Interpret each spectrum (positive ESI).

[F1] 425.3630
(149.132, 91) [C11H17+],
(151.148, 28) [C11H19+],
(153.126, 71),
(153.162, 37),
(157.123, 57),
(161.131, 22),
(175.148, 23) [C13H19+],
(177.163, 999) [C13H21+],
(178.166, 130),
(195.174, 746) [C13H23O+],
(196.178, 115),
(213.185, 210) [C13H25O2+],
(214.189, 25),
(321.208, 26),
(324.327, 21),
(339.222, 106),
(340.224, 36),
(357.232, 57),
(358.236, 23),
(371.332, 36),
(375.242, 66),
(389.342, 83),
(423.235, 20)
Annotation: C26H48O4, seen as [M+H]+: *OC(CCCCCCCCCC)CC(=O)O with * = one 13:1 acyl chain. Double-bond position and branching are not determined. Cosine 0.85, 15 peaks. Eluted at 173 s.

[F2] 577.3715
(145.102, 9),
(247.172, 8),
(251.125, 368) [C12H20NaO4+],
(252.130, 36),
(253.132, 13),
(269.137, 13),
(349.235, 203) [C19H34NaO4+],
(350.238, 43),
(355.265, 38),
(365.194, 278) [C20H29O6+],
(366.197, 55),
(367.201, 11),
(463.303, 405),
(464.307, 121),
(465.312, 27),
(575.407, 27),
(577.371, 999) [C31H54NaO8+ (precursor)]
Annotation: Ion C31H54NaO8+, likely [M+Na]+ of C31H54O8; structure open. Eluted at 317 s.

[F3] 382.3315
(153.127, 709) [C10H17O+],
(154.129, 118),
(170.154, 999) [C10H20NO+],
(171.158, 70),
(177.160, 88),
(188.164, 159) [C10H22NO2+],
(195.175, 52),
(223.094, 58),
(237.108, 84)
Annotation: The ion is C23H44NO3+. Eluted at 276 s.

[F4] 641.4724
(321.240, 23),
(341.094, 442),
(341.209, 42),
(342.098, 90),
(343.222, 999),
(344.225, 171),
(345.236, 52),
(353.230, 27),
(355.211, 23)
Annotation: Unassigned. Eluted at 166 s.

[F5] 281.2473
(147.117, 999) [C11H15+],
(148.117, 115),
(149.023, 686),
(149.132, 948) [C11H17+],
(150.026, 135),
(150.136, 135),
(151.113, 236),
(151.148, 202) [C11H19+],
(153.126, 114) [C10H17O+],
(161.132, 778),
(162.135, 171),
(163.149, 369) [C12H19+],
(165.126, 335) [C11H17O+],
(165.165, 77),
(167.142, 158) [C11H19O+],
(175.148, 491),
(176.150, 132),
(177.163, 185) [C13H21+],
(179.147, 84),
(179.182, 79),
(181.158, 117) [C12H21O+],
(189.163, 390),
(193.163, 57),
(203.178, 106) [C15H23+],
(205.190, 85),
(207.174, 81) [C14H23O+],
(219.209, 126) [C16H27+],
(221.222, 104),
(245.226, 539) [C18H29+],
(246.227, 98),
(247.239, 121),
(253.166, 55),
(263.237, 237) [C18H31O+],
(279.121, 60)
Annotation: Ion C18H33O2+, likely [M+H]+ of C18H32O2; structure open. Eluted at 164 s.

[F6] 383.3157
(149.134, 86),
(153.126, 999) [C10H17O+],
(154.128, 78),
(171.138, 271) [C10H19O2+],
(177.163, 506) [C13H21+],
(178.166, 72),
(183.061, 50),
(195.174, 302) [C13H23O+],
(196.177, 47),
(209.075, 35),
(255.123, 50),
(266.996, 47),
(285.009, 37),
(323.145, 33),
(381.156, 35),
(381.189, 36)
Annotation: Ion C23H43O4+, likely [M+H]+ of C23H42O4; structure open. Likely class: Fatty Acyls. Eluted at 314 s.

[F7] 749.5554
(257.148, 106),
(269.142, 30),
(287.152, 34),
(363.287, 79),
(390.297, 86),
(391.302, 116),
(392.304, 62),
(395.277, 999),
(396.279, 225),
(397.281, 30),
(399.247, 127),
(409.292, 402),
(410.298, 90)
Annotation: Not annotated. Eluted at 271 s.

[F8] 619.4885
(321.239, 999) [C18H34NaO3+],
(322.243, 191),
(323.256, 106) [C18H36NaO3+],
(331.954, 28),
(339.237, 114),
(340.241, 30),
(393.970, 55),
(413.978, 23),
(415.972, 35),
(455.986, 41),
(475.993, 43),
(477.990, 97),
(540.005, 244),
(558.016, 77),
(603.460, 24)
Annotation: The ion is C36H68NaO6+. Eluted at 162 s.

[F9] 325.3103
(149.132, 999) [C11H17+],
(150.136, 77),
(151.148, 158) [C11H19+],
(153.127, 529) [C10H17O+],
(154.131, 64),
(163.148, 692) [C12H19+],
(164.155, 82),
(165.162, 83),
(167.143, 284) [C11H19O+],
(171.140, 41),
(175.148, 46) [C13H19+],
(177.163, 318) [C13H21+],
(178.167, 62),
(181.158, 159) [C12H21O+],
(191.179, 420),
(192.178, 70),
(195.174, 172) [C13H23O+],
(205.197, 70),
(209.190, 62) [C14H25O+],
(223.205, 80) [C15H27O+],
(247.242, 763) [C18H31+],
(248.242, 112),
(249.240, 39),
(265.253, 269),
(266.256, 54),
(283.267, 38),
(287.154, 42)
Annotation: Ion C21H41O2+, likely [M+H]+ of C21H40O2; structure open. Likely class: Fatty Acyls. Eluted at 287 s.

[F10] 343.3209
(149.132, 999) [C11H17+],
(150.135, 69),
(151.147, 93) [C11H19+],
(153.127, 446) [C10H17O+],
(153.164, 30),
(154.128, 62),
(157.122, 58) [C9H17O2+],
(163.148, 697) [C12H19+],
(164.151, 120),
(165.161, 68),
(167.143, 286) [C11H19O+],
(167.181, 48),
(168.145, 34),
(169.157, 25),
(171.138, 30),
(175.146, 29),
(177.164, 403) [C13H21+],
(178.166, 59),
(179.175, 26),
(181.158, 219) [C12H21O+],
(182.162, 34),
(185.154, 50) [C11H21O2+],
(191.179, 356),
(192.183, 46),
(195.175, 190),
(199.170, 35),
(205.194, 130),
(206.196, 36),
(209.190, 141),
(223.206, 38),
(227.201, 26),
(247.242, 975) [C18H31+],
(248.246, 139),
(265.252, 573) [C18H33O+],
(266.256, 139),
(283.260, 37)
Annotation: Ion C21H43O3+, likely [M+H]+ of C21H42O3; structure open. Likely class: Fatty Acyls. Eluted at 287 s.

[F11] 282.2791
(149.131, 25) [C11H17+],
(150.135, 16),
(152.141, 16),
(156.138, 162) [C9H18NO+],
(158.156, 10),
(161.096, 8),
(163.147, 13),
(170.154, 144) [C10H20NO+],
(170.192, 16),
(172.169, 9) [C10H22NO+],
(177.162, 25),
(178.166, 13),
(184.168, 116),
(184.210, 8),
(185.172, 17),
(194.188, 20),
(196.179, 9),
(198.185, 54) [C12H24NO+],
(198.219, 14),
(199.188, 8),
(212.201, 27) [C13H26NO+],
(213.205, 13),
(222.221, 80) [C15H28N+],
(223.225, 19),
(226.218, 19),
(240.232, 189) [C15H30NO+],
(240.272, 22),
(241.237, 26),
(247.244, 8),
(265.254, 10),
(280.262, 45),
(282.279, 999) [C18H36NO+ (precursor)]
Annotation: Ion C18H36NO+, likely [M+H]+ of C18H35NO; structure open. Likely class: Fatty Acyls. Eluted at 237 s.

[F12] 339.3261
(147.116, 200) [C11H15+],
(149.132, 999) [C11H17+],
(150.135, 159),
(151.113, 73),
(151.148, 266) [C11H19+],
(153.127, 346) [C10H17O+],
(161.133, 188) [C12H17+],
(163.148, 689) [C12H19+],
(164.148, 75),
(165.126, 66) [C11H17O+],
(165.166, 112),
(167.143, 269) [C11H19O+],
(175.146, 63),
(177.162, 268),
(178.165, 69),
(179.180, 92) [C13H23+],
(181.158, 195) [C12H21O+],
(189.166, 98),
(191.179, 305),
(195.174, 132) [C13H23O+],
(199.152, 73),
(205.197, 122),
(207.175, 81),
(209.077, 107),
(209.191, 95),
(235.242, 209) [C17H31+],
(245.229, 205),
(247.242, 705),
(248.244, 97),
(253.253, 330),
(263.237, 175),
(265.255, 307),
(266.256, 102),
(269.149, 60),
(281.248, 182) [C18H33O2+],
(299.261, 130)
Annotation: Ion C22H43O2+, likely [M+H]+ of C22H42O2; structure open. Likely class: Fatty Acyls. Eluted at 310 s.

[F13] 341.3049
(147.117, 999) [C11H15+],
(148.120, 115),
(149.131, 549) [C11H17+],
(150.137, 63),
(151.112, 422) [C10H15O+],
(151.146, 161),
(153.127, 158) [C10H17O+],
(159.116, 40),
(161.132, 719) [C12H17+],
(162.137, 164),
(163.148, 321) [C12H19+],
(165.127, 274) [C11H17O+],
(165.163, 158) [C12H21+],
(166.133, 69),
(167.142, 67),
(175.148, 471) [C13H19+],
(176.151, 62),
(177.162, 118),
(179.142, 213) [C12H19O+],
(179.179, 100) [C13H23+],
(181.157, 101),
(185.154, 30),
(189.165, 242),
(190.167, 62),
(191.181, 49),
(193.158, 131),
(203.178, 104),
(205.194, 39),
(207.174, 138),
(217.195, 33),
(219.211, 210),
(221.227, 158) [C16H29+],
(245.226, 756) [C18H29+],
(246.229, 179),
(263.237, 541) [C18H31O+],
(264.241, 118)
Annotation: Ion C21H41O3+, likely [M+H]+ of C21H40O3; structure open. Likely class: Fatty Acyls. Eluted at 259 s.
Chance of each structure for C21H40O3 [M+H]+: 0.10 12-propan-2-yloxyoctadec-9-enoic acid, CCCCCCC(CC=CCCCCCCCC(=O)O)OC(C)C; 0.90 not listed

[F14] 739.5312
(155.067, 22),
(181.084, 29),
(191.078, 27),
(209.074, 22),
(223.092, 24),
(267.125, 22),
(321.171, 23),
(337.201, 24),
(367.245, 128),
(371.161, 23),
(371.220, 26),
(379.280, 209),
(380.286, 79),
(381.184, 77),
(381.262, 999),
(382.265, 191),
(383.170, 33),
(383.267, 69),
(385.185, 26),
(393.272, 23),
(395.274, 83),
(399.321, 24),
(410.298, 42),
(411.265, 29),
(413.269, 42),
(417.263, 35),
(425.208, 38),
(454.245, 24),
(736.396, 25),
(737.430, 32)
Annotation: Not annotated. Eluted at 219 s.

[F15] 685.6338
(149.132, 70) [C11H17+],
(153.127, 80) [C10H17O+],
(157.122, 66) [C9H17O2+],
(163.148, 61) [C12H19+],
(167.142, 78) [C11H19O+],
(171.138, 70) [C10H19O2+],
(177.163, 55) [C13H21+],
(181.158, 64) [C12H21O+],
(185.153, 77) [C11H21O2+],
(191.179, 33),
(195.173, 67) [C13H23O+],
(199.169, 79) [C12H23O2+],
(209.190, 48) [C14H25O+],
(213.184, 75) [C13H25O2+],
(227.200, 60) [C14H27O2+],
(241.215, 25),
(247.242, 355) [C18H31+],
(248.245, 61),
(265.252, 714) [C18H33O+],
(266.256, 123),
(283.263, 999) [C18H35O2+],
(284.267, 187),
(285.270, 23),
(325.310, 469) [C21H41O2+],
(326.313, 108),
(343.322, 25),
(355.264, 113),
(356.268, 35)
Annotation: The ion is C42H85O6+. Likely class: Fatty Acyls. Eluted at 300 s.

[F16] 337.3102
(145.102, 56),
(147.116, 999) [C11H15+],
(148.118, 62),
(149.133, 480) [C11H17+],
(150.138, 66),
(151.112, 413) [C10H15O+],
(151.147, 205) [C11H19+],
(161.132, 821) [C12H17+],
(162.135, 152),
(163.149, 458),
(164.147, 89),
(165.129, 189),
(165.163, 128) [C12H21+],
(173.128, 58),
(175.148, 436) [C13H19+],
(176.151, 65),
(177.162, 115),
(179.142, 182) [C12H19O+],
(179.180, 243),
(181.156, 67),
(189.162, 246),
(193.159, 69) [C13H21O+],
(195.174, 56) [C13H23O+],
(203.179, 77),
(217.193, 55),
(219.210, 185) [C16H27+],
(221.228, 112),
(236.202, 55),
(245.225, 959),
(246.226, 179),
(263.238, 324),
(264.240, 131)
Annotation: Ion C22H41O2+, likely [M+H]+ of C22H40O2; structure open. Likely class: Fatty Acyls. Eluted at 284 s.

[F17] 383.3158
(149.134, 26),
(153.127, 999) [C10H17O+],
(153.165, 21),
(154.129, 90),
(171.138, 250) [C10H19O2+],
(172.139, 23),
(177.163, 508) [C13H21+],
(178.163, 79),
(183.065, 21),
(193.080, 26),
(195.174, 402) [C13H23O+],
(196.174, 32),
(197.081, 27),
(213.179, 31),
(237.104, 26),
(381.156, 22),
(381.188, 22)
Annotation: Ion C23H43O4+, likely [M+H]+ of C23H42O4; structure open. Likely class: Fatty Acyls. Eluted at 316 s.

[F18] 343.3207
(147.115, 40),
(149.132, 803) [C11H17+],
(150.136, 86),
(151.148, 137) [C11H19+],
(153.127, 457) [C10H17O+],
(153.162, 46),
(154.130, 69),
(157.122, 46) [C9H17O2+],
(161.129, 26),
(163.148, 726) [C12H19+],
(164.150, 103),
(165.162, 91) [C12H21+],
(167.143, 348) [C11H19O+],
(171.136, 41),
(177.164, 530) [C13H21+],
(178.167, 64),
(179.173, 39),
(181.158, 245) [C12H21O+],
(182.161, 48),
(185.153, 45) [C11H21O2+],
(191.179, 430),
(192.182, 54),
(195.173, 256),
(196.176, 22),
(199.169, 43) [C12H23O2+],
(205.195, 118),
(206.199, 30),
(209.190, 161),
(219.210, 21),
(223.208, 55),
(227.202, 28),
(247.242, 999) [C18H31+],
(248.245, 180),
(249.250, 34),
(265.253, 534) [C18H33O+],
(266.256, 95)
Annotation: Ion C21H43O3+, likely [M+H]+ of C21H42O3; structure open. Likely class: Fatty Acyls. Eluted at 285 s.

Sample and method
Mass spectrometer: maXis
Sample metadata: material: synthetic acyl ester mixture with fatty acid C13:1; method: LC-MS/MS, maXis Q-ToF, positive mode; run type: standard
Title: Synthetic mixtures of acyl esters
Keywords: acyl esters, lipid
